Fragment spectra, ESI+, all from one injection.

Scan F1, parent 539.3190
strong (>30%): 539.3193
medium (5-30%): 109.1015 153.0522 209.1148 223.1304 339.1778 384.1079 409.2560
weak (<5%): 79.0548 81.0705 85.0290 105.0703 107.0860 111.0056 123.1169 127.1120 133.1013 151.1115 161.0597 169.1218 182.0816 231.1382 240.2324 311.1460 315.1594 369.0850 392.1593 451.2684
Fragments: 409.2560 C21H38NaO6+, 339.1778 C16H28NaO6+. Ion C27H48NaO9+, likely [M+Na]+ of C27H48O9; structure open. Retention time: 12.4 min.

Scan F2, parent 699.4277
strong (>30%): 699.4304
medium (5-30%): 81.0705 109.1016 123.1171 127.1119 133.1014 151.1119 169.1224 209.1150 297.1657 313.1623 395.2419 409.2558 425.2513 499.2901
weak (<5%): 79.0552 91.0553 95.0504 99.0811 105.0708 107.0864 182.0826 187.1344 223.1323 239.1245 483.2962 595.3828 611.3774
Fragments: 409.2558 C21H38NaO6+, 313.1623 C14H26NaO6+, 169.1224 C10H17O2+, 123.1171 C9H15+, 109.1016 C8H13+, 81.0705 C6H9+. Ion C35H64NaO12+, likely [M+Na]+ of C35H64O12; structure open. Retention time: 12.5 min.

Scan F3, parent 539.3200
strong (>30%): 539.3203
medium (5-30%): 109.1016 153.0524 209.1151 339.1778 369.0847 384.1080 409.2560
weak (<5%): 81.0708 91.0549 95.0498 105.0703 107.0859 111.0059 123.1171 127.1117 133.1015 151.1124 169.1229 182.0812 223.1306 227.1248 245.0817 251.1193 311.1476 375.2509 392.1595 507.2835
Peaks explained: 339.1778 C16H28NaO6+, 153.0524 C6H10NaO3+. Ion C27H48NaO9+, likely [M+Na]+ of C27H48O9; structure open. Retention time: 12.5 min.

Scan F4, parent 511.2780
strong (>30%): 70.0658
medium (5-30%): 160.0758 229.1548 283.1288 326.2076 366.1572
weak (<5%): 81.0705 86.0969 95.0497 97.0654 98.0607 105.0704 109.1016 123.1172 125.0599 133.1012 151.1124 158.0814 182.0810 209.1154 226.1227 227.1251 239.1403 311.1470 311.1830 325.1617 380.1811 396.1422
Peaks explained: 283.1288 C13H19N2O5+, 70.0658 C4H8N+. Ion C24H39N4O8+, likely [M+H]+ of C24H38N4O8; structure open. Retention time: 12.5 min.

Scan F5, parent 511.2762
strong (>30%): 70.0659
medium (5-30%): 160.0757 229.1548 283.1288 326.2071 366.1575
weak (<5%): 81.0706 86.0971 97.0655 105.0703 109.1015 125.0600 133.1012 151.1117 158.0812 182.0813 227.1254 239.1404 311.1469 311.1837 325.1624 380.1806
Fragments: 326.2071 C16H28N3O4+, 283.1288 C13H19N2O5+, 229.1548 C11H21N2O3+, 70.0659 C4H8N+. Ion C24H39N4O8+, likely [M+H]+ of C24H38N4O8; structure open. Retention time: 12.6 min.

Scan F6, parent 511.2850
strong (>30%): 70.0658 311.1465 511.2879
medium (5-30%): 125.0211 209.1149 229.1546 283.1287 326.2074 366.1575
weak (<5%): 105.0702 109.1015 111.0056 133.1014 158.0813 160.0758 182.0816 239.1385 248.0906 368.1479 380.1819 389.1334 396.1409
No confident match or formula. Retention time: 12.6 min.

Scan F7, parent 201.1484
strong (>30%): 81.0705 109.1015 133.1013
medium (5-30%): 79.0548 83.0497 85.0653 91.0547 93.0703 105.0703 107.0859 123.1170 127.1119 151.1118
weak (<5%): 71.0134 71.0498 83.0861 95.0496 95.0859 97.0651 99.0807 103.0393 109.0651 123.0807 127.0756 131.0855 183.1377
Fragments: 133.1013 C10H13+, 109.1015 C8H13+, 81.0705 C6H9+. Ion formula C11H21O3+; adduct and structure open. Retention time: 12.7 min.

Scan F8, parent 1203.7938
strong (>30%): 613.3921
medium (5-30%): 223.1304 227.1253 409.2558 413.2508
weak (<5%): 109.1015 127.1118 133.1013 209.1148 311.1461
Not annotated. Retention time: 12.7 min.

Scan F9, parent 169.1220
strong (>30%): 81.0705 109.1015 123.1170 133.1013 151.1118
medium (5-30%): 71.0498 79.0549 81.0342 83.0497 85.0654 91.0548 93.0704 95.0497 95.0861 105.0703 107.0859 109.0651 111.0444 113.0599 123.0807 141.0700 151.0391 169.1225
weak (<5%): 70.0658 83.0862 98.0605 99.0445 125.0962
Main product ions: 109.1015 C8H13+, 81.0705 C6H9+. Ion formula C10H17O2+; adduct and structure open. Retention time: 12.7 min.

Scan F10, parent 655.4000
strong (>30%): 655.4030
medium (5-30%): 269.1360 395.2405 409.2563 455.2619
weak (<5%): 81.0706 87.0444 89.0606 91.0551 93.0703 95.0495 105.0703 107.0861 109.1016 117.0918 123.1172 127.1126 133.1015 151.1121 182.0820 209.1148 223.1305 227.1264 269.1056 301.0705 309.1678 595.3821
Fragment formulas: 455.2619 C22H40NaO8+, 409.2563 C21H38NaO6+, 395.2405 C20H36NaO6+, 269.1360 C12H22NaO5+. Ion C33H60NaO11+, likely [M+Na]+ of C33H60O11; structure open. Likely class: Fatty Acyls. Retention time: 12.7 min.

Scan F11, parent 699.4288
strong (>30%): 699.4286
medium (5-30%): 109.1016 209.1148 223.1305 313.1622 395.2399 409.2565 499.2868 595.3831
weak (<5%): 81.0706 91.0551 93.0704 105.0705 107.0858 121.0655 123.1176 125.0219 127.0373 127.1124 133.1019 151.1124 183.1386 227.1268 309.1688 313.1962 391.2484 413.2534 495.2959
Fragment formulas: 595.3831 C31H56NaO9+, 409.2565 C21H38NaO6+, 313.1622 C14H26NaO6+, 223.1305 C11H20NaO3+, 209.1148 C10H18NaO3+, 109.1016 C8H13+. Ion C35H64NaO12+, likely [M+Na]+ of C35H64O12; structure open. Retention time: 12.7 min.

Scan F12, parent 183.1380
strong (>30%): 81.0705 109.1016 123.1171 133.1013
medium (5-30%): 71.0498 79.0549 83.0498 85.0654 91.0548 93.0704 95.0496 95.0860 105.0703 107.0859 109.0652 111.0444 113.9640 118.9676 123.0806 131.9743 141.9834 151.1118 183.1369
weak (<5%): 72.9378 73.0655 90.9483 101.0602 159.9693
Peaks explained: 133.1013 C10H13+, 123.1171 C9H15+, 109.1016 C8H13+, 81.0705 C6H9+. Ion formula C11H19O2+; adduct and structure open. Retention time: 12.8 min.

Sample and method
Study organism: Streptomyces
Acquired on: Q Exactive
Study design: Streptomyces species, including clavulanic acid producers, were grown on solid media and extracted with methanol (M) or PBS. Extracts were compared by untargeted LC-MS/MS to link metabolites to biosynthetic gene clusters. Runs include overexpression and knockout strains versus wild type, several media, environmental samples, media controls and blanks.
This injection: extract: methanol; genotype: wild type
Project: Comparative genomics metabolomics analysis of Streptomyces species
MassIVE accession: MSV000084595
